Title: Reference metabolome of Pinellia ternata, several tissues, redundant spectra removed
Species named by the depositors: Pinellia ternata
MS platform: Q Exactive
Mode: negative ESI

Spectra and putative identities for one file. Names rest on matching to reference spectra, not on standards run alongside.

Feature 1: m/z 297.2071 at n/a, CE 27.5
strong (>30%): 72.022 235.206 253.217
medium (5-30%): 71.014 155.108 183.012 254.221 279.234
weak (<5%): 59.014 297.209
Likely formula C17H30O4 ([M-H]-, ion C17H29O4-). Estimated probability 0.98.
Fragment ions: 59.014 C2H3O2- | 71.014 C3H3O2- | 155.108 C9H15O2- loss of C8H14O2 | 235.206 C16H27O- loss of CH2O3 | 253.217 C16H29O2- loss of CO2 | 297.209 precursor

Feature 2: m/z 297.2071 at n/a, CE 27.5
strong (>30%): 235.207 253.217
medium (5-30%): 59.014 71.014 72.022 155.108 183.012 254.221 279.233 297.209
Likely formula C17H30O4 ([M-H]-, ion C17H29O4-). Estimated probability 0.98.
Fragment ions: 59.014 C2H3O2- | 71.014 C3H3O2- | 155.108 C9H15O2- loss of C8H14O2 | 235.207 C16H27O- loss of CH2O3 | 253.217 C16H29O2- loss of CO2 | 297.209 precursor

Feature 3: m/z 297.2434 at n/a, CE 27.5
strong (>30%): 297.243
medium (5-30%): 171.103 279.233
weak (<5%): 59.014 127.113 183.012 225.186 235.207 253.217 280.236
Ion formula C18H33O3-; adduct and structure open. Estimated probability 1.00.
Fragment ions: 59.014 C2H3O2- | 127.113 C8H15O- loss of C10H18O2 | 171.103 C9H15O3- loss of C9H18 | 225.186 C14H25O2- loss of C4H8O | 235.207 C16H27O- loss of C2H6O2 | 253.217 C16H29O2- loss of C2H4O | 279.233 C18H31O2- loss of H2O | 297.243 precursor

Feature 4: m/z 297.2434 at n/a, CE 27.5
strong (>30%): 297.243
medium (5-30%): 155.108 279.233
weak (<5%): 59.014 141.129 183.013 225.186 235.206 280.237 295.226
Ion formula C18H33O3-; adduct and structure open. Class: Fatty Acyls. Estimated probability 1.00.
Fragment ions: 59.014 C2H3O2- | 141.129 C9H17O- loss of C9H16O2 | 155.108 C9H15O2- loss of C9H18O | 225.186 C14H25O2- loss of C4H8O | 235.206 C16H27O- loss of C2H6O2 | 279.233 C18H31O2- loss of H2O | 297.243 precursor

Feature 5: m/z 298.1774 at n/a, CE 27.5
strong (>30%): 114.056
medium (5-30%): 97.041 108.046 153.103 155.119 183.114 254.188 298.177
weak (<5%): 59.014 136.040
Likely formula C14H25N3O4 ([M-H]-, ion C14H24N3O4-). Estimated probability 0.98.
Fragment ions: 97.041 C4H5N2O- | 108.046 C6H6NO- loss of C8H18N2O3 | 114.056 C5H8NO2- loss of C9H16N2O2 | 153.103 C8H13N2O- loss of C6H11NO3 | 155.119 C8H15N2O- loss of C6H9NO3 | 183.114 C9H15N2O2- loss of C5H9NO2 | 254.188 C13H24N3O2- loss of CO2 | 298.177 precursor

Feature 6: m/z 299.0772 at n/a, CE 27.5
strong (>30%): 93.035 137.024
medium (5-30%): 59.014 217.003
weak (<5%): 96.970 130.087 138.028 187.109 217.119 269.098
Likely formula C13H16O8 ([M-H]-, ion C13H15O8-). Class: Organooxygen compounds. Estimated probability 0.97.
Fragment ions: 59.014 C2H3O2- | 93.035 C6H5O- | 137.024 C7H5O3- loss of C6H10O5
Structure candidates for C13H16O8 [M-H]-, most likely first: Benzoic acid + 1O, O-Hex, O=C(O)c1ccc(OC2OC(CO)C(O)C(O)C2O)cc1 0.15 | something else 0.85

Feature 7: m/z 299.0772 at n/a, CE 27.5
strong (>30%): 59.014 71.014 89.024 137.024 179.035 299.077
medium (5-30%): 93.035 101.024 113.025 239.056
Ion formula C13H15O8-; adduct and structure open. Estimated probability 1.00.
Fragment ions: 59.014 C2H3O2- | 71.014 C3H3O2- | 89.024 C3H5O3- | 93.035 C6H5O- | 101.024 C4H5O3- loss of C9H10O5 | 113.025 C5H5O3- loss of C8H10O5 | 137.024 C7H5O3- loss of C6H10O5 | 179.035 C9H7O4- loss of C4H8O4 | 239.056 C11H11O6- loss of C2H4O2 | 299.077 precursor

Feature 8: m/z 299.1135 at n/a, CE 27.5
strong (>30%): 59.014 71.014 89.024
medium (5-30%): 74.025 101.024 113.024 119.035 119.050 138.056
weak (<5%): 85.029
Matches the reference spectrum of Salidroside. Formula C14H20O7, ion [M-H]-, structure OCC1OC(OCCc2ccc(O)cc2)C(O)C(O)C1O. A positional isomer or stereoisomer could give the same spectrum.
Fragment ions: 59.014 C2H3O2- | 71.014 C3H3O2- | 85.029 C4H5O2- | 89.024 C3H5O3- | 101.024 C4H5O3- loss of C10H14O4 | 113.024 C5H5O3- loss of C9H14O4 | 119.035 C4H7O4- loss of C10H12O3 | 119.050 C8H7O- loss of C6H12O6

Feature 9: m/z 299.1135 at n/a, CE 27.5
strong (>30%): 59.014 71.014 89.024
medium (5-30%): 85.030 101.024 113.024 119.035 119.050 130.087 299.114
Salidroside, C14H20O7, [M-H]-, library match (level 2). SMILES OCC1OC(OCCc2ccc(O)cc2)C(O)C(O)C1O No standard was run, so an isomer is possible.
Fragment ions: 59.014 C2H3O2- | 71.014 C3H3O2- | 85.030 C4H5O2- | 89.024 C3H5O3- | 101.024 C4H5O3- loss of C10H14O4 | 113.024 C5H5O3- loss of C9H14O4 | 119.035 C4H7O4- loss of C10H12O3 | 119.050 C8H7O- loss of C6H12O6 | 299.114 precursor

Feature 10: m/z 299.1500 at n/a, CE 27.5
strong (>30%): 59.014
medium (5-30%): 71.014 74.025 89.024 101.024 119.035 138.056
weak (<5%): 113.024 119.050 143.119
Likely formula C15H24O6 ([M-H]-, ion C15H23O6-). Estimated probability 0.96.
Fragment ions: 59.014 C2H3O2- | 71.014 C3H3O2- | 89.024 C3H5O3- | 101.024 C4H5O3- loss of C11H18O3 | 113.024 C5H5O3- loss of C10H18O3 | 119.035 C4H7O4- loss of C11H16O2 | 119.050 C8H7O- loss of C7H16O5

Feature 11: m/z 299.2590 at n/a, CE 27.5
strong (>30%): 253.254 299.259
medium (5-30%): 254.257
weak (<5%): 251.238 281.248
Ion formula C18H35O3-; adduct and structure open. Estimated probability 1.00.
Fragment ions: 251.238 C17H31O- loss of CH4O2 | 253.254 C17H33O- loss of CH2O2 | 299.259 precursor

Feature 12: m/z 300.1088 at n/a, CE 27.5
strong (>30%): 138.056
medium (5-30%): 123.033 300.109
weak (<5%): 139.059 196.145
Ion formula C13H18NO7-; adduct and structure open. Estimated probability 1.00.
Fragment ions: 138.056 C7H8NO2- loss of C6H10O5 | 300.109 precursor
